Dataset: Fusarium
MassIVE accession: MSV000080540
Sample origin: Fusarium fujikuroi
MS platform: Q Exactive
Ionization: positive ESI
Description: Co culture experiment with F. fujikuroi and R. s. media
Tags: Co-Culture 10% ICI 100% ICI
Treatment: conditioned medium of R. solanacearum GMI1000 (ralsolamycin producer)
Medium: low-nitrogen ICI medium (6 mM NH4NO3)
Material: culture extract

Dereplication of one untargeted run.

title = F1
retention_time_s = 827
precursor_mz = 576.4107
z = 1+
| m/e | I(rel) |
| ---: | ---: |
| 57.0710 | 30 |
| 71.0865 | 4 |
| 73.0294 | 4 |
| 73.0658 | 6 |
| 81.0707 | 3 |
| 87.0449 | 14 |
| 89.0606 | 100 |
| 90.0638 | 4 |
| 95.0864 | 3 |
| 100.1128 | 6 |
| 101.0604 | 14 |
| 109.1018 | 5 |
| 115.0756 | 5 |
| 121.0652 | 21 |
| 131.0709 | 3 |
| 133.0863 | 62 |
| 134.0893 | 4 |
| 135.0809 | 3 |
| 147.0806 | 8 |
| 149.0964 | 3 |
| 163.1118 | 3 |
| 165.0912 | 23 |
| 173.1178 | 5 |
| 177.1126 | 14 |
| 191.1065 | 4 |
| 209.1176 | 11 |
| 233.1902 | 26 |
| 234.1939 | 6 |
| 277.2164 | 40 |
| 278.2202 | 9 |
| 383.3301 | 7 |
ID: Ion formula C30H58NO9+; adduct and structure open. Estimated probability 0.99.
Fragment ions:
  m/z 383.3301 C27H43O+
  m/z 277.2164 C18H29O2+
  m/z 233.1902 C16H25O+
  m/z 209.1176 C12H17O3+
  m/z 177.1126 C8H17O4+
  m/z 173.1178 C9H17O3+
  m/z 165.0912 C10H13O2+
  m/z 147.0806 C10H11O+
  m/z 133.0863 C6H13O3+
  m/z 115.0756 C6H11O2+
  m/z 109.1018 C8H13+
  m/z 101.0604 C5H9O2+
  m/z 89.0606 C4H9O2+
  m/z 87.0449 C4H7O2+
  m/z 73.0658 C4H9O+
  m/z 57.0710 C4H9+

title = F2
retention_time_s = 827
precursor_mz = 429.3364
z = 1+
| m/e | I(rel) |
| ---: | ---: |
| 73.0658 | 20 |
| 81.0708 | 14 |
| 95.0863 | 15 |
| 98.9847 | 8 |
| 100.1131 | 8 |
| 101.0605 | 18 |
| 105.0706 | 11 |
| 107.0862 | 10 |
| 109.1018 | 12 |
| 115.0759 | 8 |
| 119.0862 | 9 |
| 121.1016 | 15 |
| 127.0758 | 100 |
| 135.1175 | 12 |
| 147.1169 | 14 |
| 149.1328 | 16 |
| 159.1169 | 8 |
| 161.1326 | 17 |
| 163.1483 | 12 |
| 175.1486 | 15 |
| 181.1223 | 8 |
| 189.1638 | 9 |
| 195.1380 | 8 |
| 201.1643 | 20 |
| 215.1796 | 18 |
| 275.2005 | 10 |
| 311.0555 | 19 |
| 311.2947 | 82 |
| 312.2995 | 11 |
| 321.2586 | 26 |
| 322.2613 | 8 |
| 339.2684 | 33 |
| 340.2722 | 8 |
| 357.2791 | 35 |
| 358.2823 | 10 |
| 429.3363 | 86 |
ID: Ion formula C28H45O3+; adduct and structure open. Estimated probability 1.00.
Fragment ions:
  m/z 429.3363 precursor
  m/z 357.2791 C24H37O2+ (loss of C4H8O)
  m/z 339.2684 C24H35O+ (loss of C4H10O2)
  m/z 311.2947 C20H39O2+
  m/z 275.2005 C18H27O2+
  m/z 215.1796 C16H23+
  m/z 201.1643 C15H21+
  m/z 195.1380 C12H19O2+
  m/z 189.1638 C14H21+
  m/z 181.1223 C11H17O2+
  m/z 175.1486 C13H19+
  m/z 163.1483 C12H19+
  m/z 161.1326 C12H17+
  m/z 159.1169 C12H15+
  m/z 149.1328 C11H17+
  m/z 147.1169 C11H15+
  m/z 135.1175 C10H15+
  m/z 127.0758 C7H11O2+
  m/z 121.1016 C9H13+
  m/z 119.0862 C9H11+
  m/z 115.0759 C6H11O2+
  m/z 109.1018 C8H13+
  m/z 107.0862 C8H11+
  m/z 105.0706 C8H9+
  m/z 101.0605 C5H9O2+
  m/z 95.0863 C7H11+
  m/z 81.0708 C6H9+
  m/z 73.0658 C4H9O+

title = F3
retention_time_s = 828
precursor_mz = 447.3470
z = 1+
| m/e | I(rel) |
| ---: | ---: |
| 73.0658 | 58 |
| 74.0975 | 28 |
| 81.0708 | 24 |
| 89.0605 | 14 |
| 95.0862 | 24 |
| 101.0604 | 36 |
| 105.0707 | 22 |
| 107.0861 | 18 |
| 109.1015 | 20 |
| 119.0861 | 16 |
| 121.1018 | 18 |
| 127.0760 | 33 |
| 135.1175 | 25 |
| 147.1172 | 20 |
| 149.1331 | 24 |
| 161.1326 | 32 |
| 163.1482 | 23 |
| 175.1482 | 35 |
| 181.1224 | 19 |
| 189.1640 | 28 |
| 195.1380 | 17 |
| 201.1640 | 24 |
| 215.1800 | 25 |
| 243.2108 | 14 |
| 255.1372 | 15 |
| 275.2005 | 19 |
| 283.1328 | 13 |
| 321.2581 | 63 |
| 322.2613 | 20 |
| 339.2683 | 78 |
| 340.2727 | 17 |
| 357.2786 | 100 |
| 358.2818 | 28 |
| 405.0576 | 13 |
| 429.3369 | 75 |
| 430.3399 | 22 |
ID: Ion formula C28H47O4+; adduct and structure open. Class: Steroids and steroid derivatives. Estimated probability 1.00.
Fragment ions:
  m/z 429.3369 C28H45O3+ (loss of H2O)
  m/z 357.2786 C24H37O2+ (loss of C4H10O2)
  m/z 275.2005 C18H27O2+
  m/z 243.2108 C18H27+
  m/z 215.1800 C16H23+
  m/z 201.1640 C15H21+
  m/z 195.1380 C12H19O2+
  m/z 189.1640 C14H21+
  m/z 181.1224 C11H17O2+
  m/z 175.1482 C13H19+
  m/z 163.1482 C12H19+
  m/z 161.1326 C12H17+
  m/z 149.1331 C11H17+
  m/z 147.1172 C11H15+
  m/z 135.1175 C10H15+
  m/z 127.0760 C7H11O2+
  m/z 121.1018 C9H13+
  m/z 119.0861 C9H11+
  m/z 109.1015 C8H13+
  m/z 107.0861 C8H11+
  m/z 105.0707 C8H9+
  m/z 101.0604 C5H9O2+
  m/z 95.0862 C7H11+
  m/z 81.0708 C6H9+
  m/z 73.0658 C4H9O+

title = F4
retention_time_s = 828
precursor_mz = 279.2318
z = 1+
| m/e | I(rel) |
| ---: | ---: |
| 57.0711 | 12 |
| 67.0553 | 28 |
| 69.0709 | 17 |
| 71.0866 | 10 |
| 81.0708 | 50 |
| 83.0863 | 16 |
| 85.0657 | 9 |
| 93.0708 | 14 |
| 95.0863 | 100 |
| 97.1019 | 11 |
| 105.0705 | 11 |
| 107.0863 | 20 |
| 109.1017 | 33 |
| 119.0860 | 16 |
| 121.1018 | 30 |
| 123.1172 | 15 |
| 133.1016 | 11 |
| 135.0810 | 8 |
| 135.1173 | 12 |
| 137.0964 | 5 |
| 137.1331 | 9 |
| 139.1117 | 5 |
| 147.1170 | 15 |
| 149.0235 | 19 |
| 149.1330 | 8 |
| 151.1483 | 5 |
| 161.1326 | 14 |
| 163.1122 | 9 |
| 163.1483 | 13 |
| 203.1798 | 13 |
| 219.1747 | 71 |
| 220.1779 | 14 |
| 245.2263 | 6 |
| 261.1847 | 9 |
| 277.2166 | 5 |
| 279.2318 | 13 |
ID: Ion formula C18H31O2+; adduct and structure open. May be an in-source fragment. Estimated probability 1.00.
Fragment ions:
  m/z 279.2318 precursor
  m/z 219.1747 C15H23O+ (loss of C3H8O)
  m/z 203.1798 C15H23+ (loss of C3H8O2)
  m/z 163.1483 C12H19+
  m/z 163.1122 C11H15O+
  m/z 161.1326 C12H17+
  m/z 151.1483 C11H19+
  m/z 149.1330 C11H17+
  m/z 147.1170 C11H15+
  m/z 139.1117 C9H15O+
  m/z 137.1331 C10H17+
  m/z 137.0964 C9H13O+
  m/z 135.1173 C10H15+
  m/z 133.1016 C10H13+
  m/z 123.1172 C9H15+
  m/z 121.1018 C9H13+
  m/z 119.0860 C9H11+
  m/z 109.1017 C8H13+
  m/z 107.0863 C8H11+
  m/z 105.0705 C8H9+
  m/z 97.1019 C7H13+
  m/z 95.0863 C7H11+
  m/z 93.0708 C7H9+
  m/z 85.0657 C5H9O+
  m/z 83.0863 C6H11+
  m/z 81.0708 C6H9+
  m/z 71.0866 C5H11+
  m/z 69.0709 C5H9+
  m/z 67.0553 C5H7+
  m/z 57.0711 C4H9+

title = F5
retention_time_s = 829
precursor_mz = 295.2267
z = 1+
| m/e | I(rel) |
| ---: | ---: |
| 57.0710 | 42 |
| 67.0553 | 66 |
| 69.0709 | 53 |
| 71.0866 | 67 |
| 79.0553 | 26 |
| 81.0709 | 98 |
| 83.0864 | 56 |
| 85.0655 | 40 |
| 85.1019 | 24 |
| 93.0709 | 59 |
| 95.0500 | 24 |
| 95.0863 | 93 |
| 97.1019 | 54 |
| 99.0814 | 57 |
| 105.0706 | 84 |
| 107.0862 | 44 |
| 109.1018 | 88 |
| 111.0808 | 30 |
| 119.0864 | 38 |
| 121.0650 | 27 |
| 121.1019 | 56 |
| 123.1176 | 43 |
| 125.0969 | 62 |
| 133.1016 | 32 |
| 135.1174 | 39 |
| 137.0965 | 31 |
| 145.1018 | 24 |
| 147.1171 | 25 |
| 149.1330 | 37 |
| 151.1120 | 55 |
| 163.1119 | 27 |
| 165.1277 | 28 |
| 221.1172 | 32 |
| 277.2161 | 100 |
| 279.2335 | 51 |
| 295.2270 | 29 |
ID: Ion formula C18H31O3+; adduct and structure open. Estimated probability 1.00.
Fragment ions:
  m/z 295.2270 precursor
  m/z 277.2161 C18H29O2+ (loss of H2O)
  m/z 165.1277 C11H17O+
  m/z 163.1119 C11H15O+
  m/z 151.1120 C10H15O+
  m/z 149.1330 C11H17+
  m/z 147.1171 C11H15+
  m/z 145.1018 C11H13+
  m/z 137.0965 C9H13O+
  m/z 135.1174 C10H15+
  m/z 133.1016 C10H13+
  m/z 125.0969 C8H13O+
  m/z 123.1176 C9H15+
  m/z 121.1019 C9H13+
  m/z 119.0864 C9H11+
  m/z 111.0808 C7H11O+
  m/z 109.1018 C8H13+
  m/z 107.0862 C8H11+
  m/z 105.0706 C8H9+
  m/z 99.0814 C6H11O+
  m/z 97.1019 C7H13+
  m/z 95.0863 C7H11+
  m/z 95.0500 C6H7O+
  m/z 93.0709 C7H9+
  m/z 85.1019 C6H13+
  m/z 85.0655 C5H9O+
  m/z 83.0864 C6H11+
  m/z 81.0709 C6H9+
  m/z 79.0553 C6H7+
  m/z 71.0866 C5H11+
  m/z 69.0709 C5H9+
  m/z 67.0553 C5H7+
  m/z 57.0710 C4H9+

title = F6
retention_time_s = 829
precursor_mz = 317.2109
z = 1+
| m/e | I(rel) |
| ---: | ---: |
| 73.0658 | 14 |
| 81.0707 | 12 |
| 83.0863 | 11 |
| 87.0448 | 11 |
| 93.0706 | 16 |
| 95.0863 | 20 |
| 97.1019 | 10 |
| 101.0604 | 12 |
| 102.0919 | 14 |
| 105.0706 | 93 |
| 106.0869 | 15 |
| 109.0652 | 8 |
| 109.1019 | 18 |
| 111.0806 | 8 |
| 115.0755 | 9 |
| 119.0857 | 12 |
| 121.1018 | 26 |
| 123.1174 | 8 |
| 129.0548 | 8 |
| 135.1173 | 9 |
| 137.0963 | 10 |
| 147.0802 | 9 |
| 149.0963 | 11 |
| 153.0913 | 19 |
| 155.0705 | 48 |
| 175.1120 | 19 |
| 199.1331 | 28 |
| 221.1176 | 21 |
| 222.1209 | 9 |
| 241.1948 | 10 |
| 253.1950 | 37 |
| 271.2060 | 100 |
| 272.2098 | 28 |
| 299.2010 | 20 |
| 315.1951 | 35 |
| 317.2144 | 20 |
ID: Ion formula C20H29O3+; adduct and structure open. Estimated probability 1.00.
Fragment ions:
  m/z 317.2144 precursor
  m/z 299.2010 C20H27O2+ (loss of H2O)
  m/z 271.2060 C19H27O+ (loss of CH2O2)
  m/z 253.1950 C19H25+ (loss of CH2O2 + H2O)
  m/z 241.1948 C18H25+ (loss of C2H4O3)
  m/z 221.1176 C13H17O3+ (loss of C7H12)
  m/z 199.1331 C11H19O3+
  m/z 175.1120 C12H15O+
  m/z 155.0705 C8H11O3+
  m/z 153.0913 C9H13O2+
  m/z 149.0963 C10H13O+
  m/z 147.0802 C10H11O+
  m/z 137.0963 C9H13O+
  m/z 135.1173 C10H15+
  m/z 129.0548 C6H9O3+
  m/z 123.1174 C9H15+
  m/z 121.1018 C9H13+
  m/z 119.0857 C9H11+
  m/z 115.0755 C6H11O2+
  m/z 111.0806 C7H11O+
  m/z 109.1019 C8H13+
  m/z 109.0652 C7H9O+
  m/z 105.0706 C8H9+
  m/z 101.0604 C5H9O2+
  m/z 97.1019 C7H13+
  m/z 95.0863 C7H11+
  m/z 93.0706 C7H9+
  m/z 87.0448 C4H7O2+
  m/z 83.0863 C6H11+
  m/z 81.0707 C6H9+
  m/z 73.0658 C4H9O+

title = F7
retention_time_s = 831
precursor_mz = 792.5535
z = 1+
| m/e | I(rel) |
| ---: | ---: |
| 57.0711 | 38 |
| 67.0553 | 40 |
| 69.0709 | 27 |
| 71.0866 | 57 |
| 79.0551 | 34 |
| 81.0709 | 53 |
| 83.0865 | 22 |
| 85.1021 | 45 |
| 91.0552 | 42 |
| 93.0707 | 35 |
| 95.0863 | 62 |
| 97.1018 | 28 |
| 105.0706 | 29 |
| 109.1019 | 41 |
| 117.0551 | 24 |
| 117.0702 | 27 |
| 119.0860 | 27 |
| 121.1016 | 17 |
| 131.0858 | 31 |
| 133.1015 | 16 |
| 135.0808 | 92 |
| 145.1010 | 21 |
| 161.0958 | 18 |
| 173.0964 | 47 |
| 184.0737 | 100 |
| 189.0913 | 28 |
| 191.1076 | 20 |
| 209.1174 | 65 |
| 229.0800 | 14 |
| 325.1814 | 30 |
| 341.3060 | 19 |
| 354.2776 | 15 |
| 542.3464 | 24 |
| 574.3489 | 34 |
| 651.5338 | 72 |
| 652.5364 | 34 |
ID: Ion formula C45H79NO8P+; adduct and structure open. Estimated probability 0.98.
Fragment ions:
  m/z 574.3489 C29H53NO8P+
  m/z 354.2776 C17H41NO4P+
  m/z 341.3060 C21H41O3+
  m/z 325.1814 C21H25O3+
  m/z 209.1174 C12H17O3+
  m/z 191.1076 C12H15O2+
  m/z 189.0913 C12H13O2+
  m/z 184.0737 C5H15NO4P+
  m/z 173.0964 C12H13O+
  m/z 161.0958 C11H13O+
  m/z 145.1010 C11H13+
  m/z 133.1015 C10H13+
  m/z 131.0858 C10H11+
  m/z 121.1016 C9H13+
  m/z 119.0860 C9H11+
  m/z 117.0702 C9H9+
  m/z 117.0551 C5H9O3+
  m/z 109.1019 C8H13+
  m/z 105.0706 C8H9+
  m/z 97.1018 C7H13+
  m/z 95.0863 C7H11+
  m/z 93.0707 C7H9+
  m/z 91.0552 C7H7+
  m/z 85.1021 C6H13+
  m/z 83.0865 C6H11+
  m/z 81.0709 C6H9+
  m/z 79.0551 C6H7+
  m/z 71.0866 C5H11+
  m/z 69.0709 C5H9+
  m/z 67.0553 C5H7+
  m/z 57.0711 C4H9+

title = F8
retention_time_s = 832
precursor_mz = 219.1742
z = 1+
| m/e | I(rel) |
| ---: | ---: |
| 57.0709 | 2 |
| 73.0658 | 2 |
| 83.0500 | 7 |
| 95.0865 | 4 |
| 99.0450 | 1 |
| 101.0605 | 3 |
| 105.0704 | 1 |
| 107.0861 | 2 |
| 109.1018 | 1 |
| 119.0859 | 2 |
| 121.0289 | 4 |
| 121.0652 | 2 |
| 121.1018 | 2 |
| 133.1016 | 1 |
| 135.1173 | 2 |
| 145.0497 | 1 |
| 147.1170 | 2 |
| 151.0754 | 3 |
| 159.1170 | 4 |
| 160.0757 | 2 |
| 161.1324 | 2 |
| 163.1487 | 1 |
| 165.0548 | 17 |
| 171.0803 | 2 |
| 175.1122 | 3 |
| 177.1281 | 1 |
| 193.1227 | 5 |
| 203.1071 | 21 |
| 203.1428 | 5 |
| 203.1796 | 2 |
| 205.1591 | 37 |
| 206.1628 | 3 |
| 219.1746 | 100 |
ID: Ion formula C15H23O+; adduct and structure open. Estimated probability 1.00.
Candidates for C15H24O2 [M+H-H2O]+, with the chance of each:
  2,6-di-tert-butyl-4-methoxyphenol, COc1cc(C(C)(C)C)c(O)c(C(C)(C)C)c1, p=12%
  3,5-Di-tert-butyl-4-hydroxybenzyl alcohol, CC(C)(C)c1cc(CO)cc(C(C)(C)C)c1O, p=10%
  other, p=78%
Fragment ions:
  m/z 219.1746 precursor
  m/z 205.1591 C14H21O+ (loss of CH2)
  m/z 203.1428 C14H19O+ (loss of CH4)
  m/z 175.1122 C12H15O+ (loss of C3H8)
  m/z 161.1324 C12H17+ (loss of C3H6O)
  m/z 159.1170 C12H15+ (loss of C3H8O)
  m/z 147.1170 C11H15+ (loss of C4H8O)
  m/z 135.1173 C10H15+ (loss of C5H8O)
  m/z 121.1018 C9H13+ (loss of C6H10O)
  m/z 119.0859 C9H11+
  m/z 107.0861 C8H11+
  m/z 95.0865 C7H11+
  m/z 83.0500 C5H7O+
  m/z 73.0658 C4H9O+
  m/z 57.0709 C4H9+

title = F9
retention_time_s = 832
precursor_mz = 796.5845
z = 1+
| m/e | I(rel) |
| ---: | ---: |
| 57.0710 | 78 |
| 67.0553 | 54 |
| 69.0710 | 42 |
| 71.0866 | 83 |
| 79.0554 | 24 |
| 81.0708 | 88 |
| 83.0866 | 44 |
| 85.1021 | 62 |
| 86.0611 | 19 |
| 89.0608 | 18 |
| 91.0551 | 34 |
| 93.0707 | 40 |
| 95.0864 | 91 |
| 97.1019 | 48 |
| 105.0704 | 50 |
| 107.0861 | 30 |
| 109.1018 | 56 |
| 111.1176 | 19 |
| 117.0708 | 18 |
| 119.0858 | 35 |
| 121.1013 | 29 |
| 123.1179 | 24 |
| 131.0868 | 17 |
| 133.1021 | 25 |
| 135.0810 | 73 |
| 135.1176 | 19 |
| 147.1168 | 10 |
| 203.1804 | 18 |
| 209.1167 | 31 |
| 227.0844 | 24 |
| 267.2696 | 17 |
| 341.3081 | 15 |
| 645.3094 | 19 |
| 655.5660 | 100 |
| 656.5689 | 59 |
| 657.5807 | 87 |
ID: phosphatidylethanolamine; PE 40:4; C45H82NO8P; [M+H]+.
Fragment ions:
  m/z 657.5807 C43H77O4+
  m/z 655.5660 C43H75O4+
  m/z 341.3081 C24H39N+•
  m/z 267.2696 C18H35O+
  m/z 227.0844 C11H16O3P+
  m/z 203.1804 C15H23+
  m/z 147.1168 C11H15+
  m/z 135.1176 C10H15+
  m/z 133.1021 C10H13+
  m/z 131.0868 C10H11+
  m/z 123.1179 C9H15+
  m/z 121.1013 C9H13+
  m/z 119.0858 C9H11+
  m/z 117.0708 C9H9+
  m/z 111.1176 C8H15+
  m/z 109.1018 C8H13+
  m/z 107.0861 C8H11+
  m/z 105.0704 C8H9+
  m/z 97.1019 C7H13+
  m/z 95.0864 C7H11+
  m/z 93.0707 C7H9+
  m/z 91.0551 C7H7+
  m/z 86.0611 C4H8NO+
  m/z 85.1021 C6H13+
  m/z 83.0866 C6H11+
  m/z 81.0708 C6H9+
  m/z 79.0554 C6H7+
  m/z 71.0866 C5H11+
  m/z 69.0710 C5H9+
  m/z 67.0553 C5H7+
  m/z 57.0710 C4H9+

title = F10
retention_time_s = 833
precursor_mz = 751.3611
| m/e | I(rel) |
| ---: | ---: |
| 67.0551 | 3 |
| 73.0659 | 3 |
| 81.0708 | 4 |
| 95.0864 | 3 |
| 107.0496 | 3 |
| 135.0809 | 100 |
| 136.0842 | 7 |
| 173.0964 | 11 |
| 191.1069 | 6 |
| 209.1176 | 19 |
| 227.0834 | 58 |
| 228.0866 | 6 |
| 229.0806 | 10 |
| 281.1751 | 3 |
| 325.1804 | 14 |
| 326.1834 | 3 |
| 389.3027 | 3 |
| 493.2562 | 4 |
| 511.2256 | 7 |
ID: No annotation.

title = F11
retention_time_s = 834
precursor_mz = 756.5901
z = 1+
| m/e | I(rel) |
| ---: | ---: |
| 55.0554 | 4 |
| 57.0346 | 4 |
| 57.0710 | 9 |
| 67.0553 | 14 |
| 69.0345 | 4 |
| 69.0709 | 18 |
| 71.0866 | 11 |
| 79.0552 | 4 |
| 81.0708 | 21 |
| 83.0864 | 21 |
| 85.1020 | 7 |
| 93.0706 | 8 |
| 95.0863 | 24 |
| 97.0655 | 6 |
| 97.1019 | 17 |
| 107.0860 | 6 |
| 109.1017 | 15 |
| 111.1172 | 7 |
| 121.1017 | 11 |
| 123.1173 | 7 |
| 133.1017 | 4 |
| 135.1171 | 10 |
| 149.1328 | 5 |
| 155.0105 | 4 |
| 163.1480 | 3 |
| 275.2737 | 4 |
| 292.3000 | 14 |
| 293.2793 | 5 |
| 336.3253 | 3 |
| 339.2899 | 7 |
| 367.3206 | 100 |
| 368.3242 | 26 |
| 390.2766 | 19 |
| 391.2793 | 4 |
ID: Likely formula C43H82NO7P ([M+H]+, ion C43H83NO7P+). Estimated probability 0.98.
Fragment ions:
  m/z 390.2766 C20H41NO4P+
  m/z 367.3206 C23H43O3+
  m/z 339.2899 C21H39O3+
  m/z 292.3000 C20H38N+
  m/z 149.1328 C11H17+
  m/z 135.1171 C10H15+
  m/z 123.1173 C9H15+
  m/z 121.1017 C9H13+
  m/z 111.1172 C8H15+
  m/z 109.1017 C8H13+
  m/z 107.0860 C8H11+
  m/z 97.1019 C7H13+
  m/z 97.0655 C6H9O+
  m/z 95.0863 C7H11+
  m/z 93.0706 C7H9+
  m/z 85.1020 C6H13+
  m/z 83.0864 C6H11+
  m/z 81.0708 C6H9+
  m/z 71.0866 C5H11+
  m/z 69.0709 C5H9+
  m/z 69.0345 C4H5O+
  m/z 67.0553 C5H7+
  m/z 57.0710 C4H9+
  m/z 57.0346 C3H5O+
  m/z 55.0554 C4H7+

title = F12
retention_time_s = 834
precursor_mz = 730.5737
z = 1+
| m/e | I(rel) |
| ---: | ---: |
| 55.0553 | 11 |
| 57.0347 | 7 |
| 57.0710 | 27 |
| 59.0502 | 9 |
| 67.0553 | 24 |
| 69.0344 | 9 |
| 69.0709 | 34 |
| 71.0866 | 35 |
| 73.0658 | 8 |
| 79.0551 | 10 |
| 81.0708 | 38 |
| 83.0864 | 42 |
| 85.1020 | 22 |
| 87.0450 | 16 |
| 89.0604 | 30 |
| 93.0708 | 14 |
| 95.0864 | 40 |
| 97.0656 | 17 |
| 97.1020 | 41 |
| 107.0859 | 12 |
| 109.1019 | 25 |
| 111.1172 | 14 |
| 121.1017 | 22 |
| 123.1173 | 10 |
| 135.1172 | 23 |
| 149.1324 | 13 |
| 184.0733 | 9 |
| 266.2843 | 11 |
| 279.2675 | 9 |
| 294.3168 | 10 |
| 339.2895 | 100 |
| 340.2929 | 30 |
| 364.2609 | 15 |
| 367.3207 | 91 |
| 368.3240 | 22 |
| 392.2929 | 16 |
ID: Ion formula C41H81NO7P+; adduct and structure open. Estimated probability 1.00.
Fragment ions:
  m/z 392.2929 C20H43NO4P+
  m/z 367.3207 C23H43O3+
  m/z 364.2609 C18H39NO4P+
  m/z 339.2895 C21H39O3+
  m/z 294.3168 C20H40N+
  m/z 266.2843 C18H36N+
  m/z 184.0733 C5H15NO4P+
  m/z 149.1324 C11H17+
  m/z 135.1172 C10H15+
  m/z 123.1173 C9H15+
  m/z 121.1017 C9H13+
  m/z 111.1172 C8H15+
  m/z 109.1019 C8H13+
  m/z 107.0859 C8H11+
  m/z 97.1020 C7H13+
  m/z 97.0656 C6H9O+
  m/z 95.0864 C7H11+
  m/z 93.0708 C7H9+
  m/z 87.0450 C4H7O2+
  m/z 85.1020 C6H13+
  m/z 83.0864 C6H11+
  m/z 81.0708 C6H9+
  m/z 79.0551 C6H7+
  m/z 73.0658 C4H9O+
  m/z 71.0866 C5H11+
  m/z 69.0709 C5H9+
  m/z 69.0344 C4H5O+
  m/z 67.0553 C5H7+
  m/z 59.0502 C3H7O+
  m/z 57.0710 C4H9+
  m/z 55.0553 C4H7+

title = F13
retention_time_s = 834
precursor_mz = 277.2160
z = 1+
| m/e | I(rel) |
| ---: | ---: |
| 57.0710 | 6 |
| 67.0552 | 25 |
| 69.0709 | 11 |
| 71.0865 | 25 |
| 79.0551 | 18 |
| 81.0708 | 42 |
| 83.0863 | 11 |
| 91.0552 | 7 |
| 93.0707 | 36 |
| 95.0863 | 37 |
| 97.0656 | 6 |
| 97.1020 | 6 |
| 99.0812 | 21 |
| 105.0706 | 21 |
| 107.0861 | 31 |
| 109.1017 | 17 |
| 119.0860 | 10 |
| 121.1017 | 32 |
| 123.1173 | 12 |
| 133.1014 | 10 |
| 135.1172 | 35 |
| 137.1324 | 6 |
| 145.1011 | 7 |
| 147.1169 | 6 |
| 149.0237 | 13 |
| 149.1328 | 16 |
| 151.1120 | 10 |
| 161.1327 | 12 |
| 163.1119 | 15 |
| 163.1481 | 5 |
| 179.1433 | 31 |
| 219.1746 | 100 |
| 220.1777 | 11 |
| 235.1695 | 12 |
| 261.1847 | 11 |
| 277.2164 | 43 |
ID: Ion formula C18H29O2+; adduct and structure open. May be an in-source fragment. Estimated probability 1.00.
Fragment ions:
  m/z 277.2164 precursor
  m/z 261.1847 C17H25O2+ (loss of CH4)
  m/z 235.1695 C15H23O2+ (loss of C3H6)
  m/z 219.1746 C15H23O+ (loss of C3H6O)
  m/z 179.1433 C12H19O+ (loss of C6H10O)
  m/z 163.1481 C12H19+
  m/z 163.1119 C11H15O+
  m/z 161.1327 C12H17+
  m/z 151.1120 C10H15O+
  m/z 149.1328 C11H17+
  m/z 147.1169 C11H15+
  m/z 145.1011 C11H13+
  m/z 137.1324 C10H17+
  m/z 135.1172 C10H15+
  m/z 133.1014 C10H13+
  m/z 123.1173 C9H15+
  m/z 121.1017 C9H13+
  m/z 119.0860 C9H11+
  m/z 109.1017 C8H13+
  m/z 107.0861 C8H11+
  m/z 105.0706 C8H9+
  m/z 99.0812 C6H11O+
  m/z 97.1020 C7H13+
  m/z 97.0656 C6H9O+
  m/z 95.0863 C7H11+
  m/z 93.0707 C7H9+
  m/z 91.0552 C7H7+
  m/z 83.0863 C6H11+
  m/z 81.0708 C6H9+
  m/z 79.0551 C6H7+
  m/z 71.0865 C5H11+
  m/z 69.0709 C5H9+
  m/z 67.0552 C5H7+
  m/z 57.0710 C4H9+

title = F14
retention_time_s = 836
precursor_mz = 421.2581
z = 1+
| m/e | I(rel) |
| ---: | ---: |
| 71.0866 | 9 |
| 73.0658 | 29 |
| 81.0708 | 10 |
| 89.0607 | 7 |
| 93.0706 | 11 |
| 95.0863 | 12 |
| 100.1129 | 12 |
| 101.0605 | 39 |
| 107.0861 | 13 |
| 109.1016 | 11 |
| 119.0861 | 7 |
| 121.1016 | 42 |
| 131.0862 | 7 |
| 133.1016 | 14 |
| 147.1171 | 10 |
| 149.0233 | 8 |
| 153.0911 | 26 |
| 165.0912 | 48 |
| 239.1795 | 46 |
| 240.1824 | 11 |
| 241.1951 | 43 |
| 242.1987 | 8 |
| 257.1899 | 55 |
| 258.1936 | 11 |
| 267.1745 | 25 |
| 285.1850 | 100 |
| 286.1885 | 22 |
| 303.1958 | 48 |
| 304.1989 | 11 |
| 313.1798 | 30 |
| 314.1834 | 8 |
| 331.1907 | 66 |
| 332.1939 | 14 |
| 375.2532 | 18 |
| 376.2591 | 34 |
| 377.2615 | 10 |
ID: Ion formula C24H37O6+; adduct and structure open. Estimated probability 0.99.
Fragment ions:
  m/z 375.2532 C23H35O4+ (loss of CH2O2)
  m/z 331.1907 C20H27O4+ (loss of C4H10O2)
  m/z 303.1958 C19H27O3+
  m/z 285.1850 C19H25O2+
  m/z 257.1899 C18H25O+
  m/z 241.1951 C18H25+
  m/z 239.1795 C18H23+
  m/z 165.0912 C10H13O2+
  m/z 153.0911 C9H13O2+
  m/z 149.0233 C8H5O3+
  m/z 147.1171 C11H15+
  m/z 133.1016 C10H13+
  m/z 131.0862 C10H11+
  m/z 121.1016 C9H13+
  m/z 119.0861 C9H11+
  m/z 109.1016 C8H13+
  m/z 107.0861 C8H11+
  m/z 101.0605 C5H9O2+
  m/z 95.0863 C7H11+
  m/z 93.0706 C7H9+
  m/z 81.0708 C6H9+
  m/z 73.0658 C4H9O+
  m/z 71.0866 C5H11+

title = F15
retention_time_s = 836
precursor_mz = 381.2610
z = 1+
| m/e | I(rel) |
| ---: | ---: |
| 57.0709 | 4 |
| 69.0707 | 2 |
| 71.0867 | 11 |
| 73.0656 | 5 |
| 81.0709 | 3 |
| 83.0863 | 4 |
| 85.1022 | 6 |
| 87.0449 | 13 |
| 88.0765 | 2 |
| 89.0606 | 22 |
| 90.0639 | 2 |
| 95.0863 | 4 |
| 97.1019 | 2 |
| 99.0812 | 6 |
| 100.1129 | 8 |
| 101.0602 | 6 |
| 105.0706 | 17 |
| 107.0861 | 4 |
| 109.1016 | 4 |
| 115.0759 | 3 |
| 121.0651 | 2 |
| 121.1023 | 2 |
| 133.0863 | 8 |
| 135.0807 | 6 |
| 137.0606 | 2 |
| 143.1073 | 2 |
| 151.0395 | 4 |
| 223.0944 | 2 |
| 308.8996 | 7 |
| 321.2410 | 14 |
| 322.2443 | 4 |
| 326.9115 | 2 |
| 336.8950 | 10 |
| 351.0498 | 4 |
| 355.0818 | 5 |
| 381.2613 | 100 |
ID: Likely formula C20H38O5 ([M+Na]+, ion C20H38NaO5+). Estimated probability 0.97.
Fragment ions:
  m/z 381.2613 precursor
  m/z 321.2410 C18H34NaO3+ (loss of C2H4O2)
  m/z 223.0944 C10H16NaO4+
  m/z 143.1073 C8H15O2+
  m/z 137.0606 C8H9O2+
  m/z 121.1023 C9H13+
  m/z 115.0759 C6H11O2+
  m/z 109.1016 C8H13+
  m/z 107.0861 C8H11+
  m/z 105.0706 C8H9+
  m/z 101.0602 C5H9O2+
  m/z 99.0812 C6H11O+
  m/z 97.1019 C7H13+
  m/z 95.0863 C7H11+
  m/z 87.0449 C4H7O2+
  m/z 85.1022 C6H13+
  m/z 83.0863 C6H11+
  m/z 81.0709 C6H9+
  m/z 73.0656 C4H9O+
  m/z 71.0867 C5H11+
  m/z 69.0707 C5H9+
  m/z 57.0709 C4H9+

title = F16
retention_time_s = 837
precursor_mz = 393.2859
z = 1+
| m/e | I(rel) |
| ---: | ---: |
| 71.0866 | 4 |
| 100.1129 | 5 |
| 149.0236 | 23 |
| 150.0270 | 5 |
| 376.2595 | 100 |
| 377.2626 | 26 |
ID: Best ion formula, uncertain: C21H37N4O3+. Estimated probability 0.64.
Candidates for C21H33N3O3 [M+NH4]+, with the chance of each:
  CC(C)(C)C(=O)Nc1cc(NC(=O)C(C)(C)C)cc(NC(=O)C(C)(C)C)c1, p=25%
  other, p=75%
Fragment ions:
  m/z 376.2595 C21H34N3O3+ (loss of NH3)
  m/z 149.0236 C8H5O3+
  m/z 100.1129 C6H14N+
  m/z 71.0866 C5H11+

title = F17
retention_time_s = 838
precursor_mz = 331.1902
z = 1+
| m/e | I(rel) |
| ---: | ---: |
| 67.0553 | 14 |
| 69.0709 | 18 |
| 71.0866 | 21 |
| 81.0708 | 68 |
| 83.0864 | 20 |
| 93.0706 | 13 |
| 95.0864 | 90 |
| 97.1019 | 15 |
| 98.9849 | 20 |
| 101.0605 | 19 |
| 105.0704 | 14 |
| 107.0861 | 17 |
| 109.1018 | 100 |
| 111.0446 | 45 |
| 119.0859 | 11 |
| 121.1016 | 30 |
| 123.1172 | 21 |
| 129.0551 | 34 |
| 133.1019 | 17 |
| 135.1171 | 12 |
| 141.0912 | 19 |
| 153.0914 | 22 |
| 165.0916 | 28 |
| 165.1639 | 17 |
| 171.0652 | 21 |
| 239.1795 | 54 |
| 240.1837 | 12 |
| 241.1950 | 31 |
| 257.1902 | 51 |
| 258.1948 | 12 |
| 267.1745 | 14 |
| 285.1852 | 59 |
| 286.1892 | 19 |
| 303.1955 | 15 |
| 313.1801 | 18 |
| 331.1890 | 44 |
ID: Ion formula C20H27O4+; adduct and structure open. This ion alone may not settle the call. Estimated probability 0.93.
Fragment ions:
  m/z 331.1890 precursor
  m/z 313.1801 C20H25O3+ (loss of H2O)
  m/z 303.1955 C19H27O3+ (loss of CO)
  m/z 285.1852 C19H25O2+ (loss of CH2O2)
  m/z 267.1745 C19H23O+ (loss of CH2O2 + H2O)
  m/z 257.1902 C18H25O+ (loss of C2H2O3)
  m/z 241.1950 C18H25+ (loss of C2H2O4)
  m/z 239.1795 C18H23+ (loss of C2H4O4)
  m/z 171.0652 C8H11O4+
  m/z 165.1639 C12H21+
  m/z 165.0916 C10H13O2+
  m/z 153.0914 C9H13O2+
  m/z 141.0912 C8H13O2+
  m/z 135.1171 C10H15+
  m/z 133.1019 C10H13+
  m/z 129.0551 C6H9O3+
  m/z 123.1172 C9H15+
  m/z 121.1016 C9H13+
  m/z 119.0859 C9H11+
  m/z 111.0446 C6H7O2+
  m/z 109.1018 C8H13+
  m/z 107.0861 C8H11+
  m/z 105.0704 C8H9+
  m/z 101.0605 C5H9O2+
  m/z 97.1019 C7H13+
  m/z 95.0864 C7H11+
  m/z 93.0706 C7H9+
  m/z 83.0864 C6H11+
  m/z 81.0708 C6H9+
  m/z 71.0866 C5H11+
  m/z 69.0709 C5H9+
  m/z 67.0553 C5H7+

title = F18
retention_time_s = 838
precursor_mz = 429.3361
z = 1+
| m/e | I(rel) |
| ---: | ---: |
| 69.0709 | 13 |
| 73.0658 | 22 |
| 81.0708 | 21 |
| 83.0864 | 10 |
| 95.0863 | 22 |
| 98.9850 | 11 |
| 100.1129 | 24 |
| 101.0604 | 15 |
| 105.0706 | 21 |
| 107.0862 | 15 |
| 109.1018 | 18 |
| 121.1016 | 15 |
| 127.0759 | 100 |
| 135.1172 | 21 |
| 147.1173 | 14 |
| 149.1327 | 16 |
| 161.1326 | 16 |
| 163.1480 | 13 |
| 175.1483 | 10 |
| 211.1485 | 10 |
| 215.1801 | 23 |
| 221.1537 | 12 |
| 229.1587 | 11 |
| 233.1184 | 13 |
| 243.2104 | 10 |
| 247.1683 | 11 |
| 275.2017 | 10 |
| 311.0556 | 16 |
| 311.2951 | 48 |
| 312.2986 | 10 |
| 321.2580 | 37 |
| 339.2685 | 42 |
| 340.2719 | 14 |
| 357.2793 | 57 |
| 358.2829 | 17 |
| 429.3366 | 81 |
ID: Ion formula C28H45O3+; adduct and structure open. Estimated probability 1.00.
Fragment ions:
  m/z 429.3366 precursor
  m/z 357.2793 C24H37O2+ (loss of C4H8O)
  m/z 339.2685 C24H35O+ (loss of C4H10O2)
  m/z 311.2951 C20H39O2+
  m/z 275.2017 C18H27O2+
  m/z 243.2104 C18H27+
  m/z 233.1184 C14H17O3+
  m/z 229.1587 C16H21O+
  m/z 221.1537 C14H21O2+
  m/z 215.1801 C16H23+
  m/z 211.1485 C16H19+
  m/z 175.1483 C13H19+
  m/z 163.1480 C12H19+
  m/z 161.1326 C12H17+
  m/z 149.1327 C11H17+
  m/z 147.1173 C11H15+
  m/z 135.1172 C10H15+
  m/z 127.0759 C7H11O2+
  m/z 121.1016 C9H13+
  m/z 109.1018 C8H13+
  m/z 107.0862 C8H11+
  m/z 105.0706 C8H9+
  m/z 101.0604 C5H9O2+
  m/z 95.0863 C7H11+
  m/z 83.0864 C6H11+
  m/z 81.0708 C6H9+
  m/z 73.0658 C4H9O+
  m/z 69.0709 C5H9+
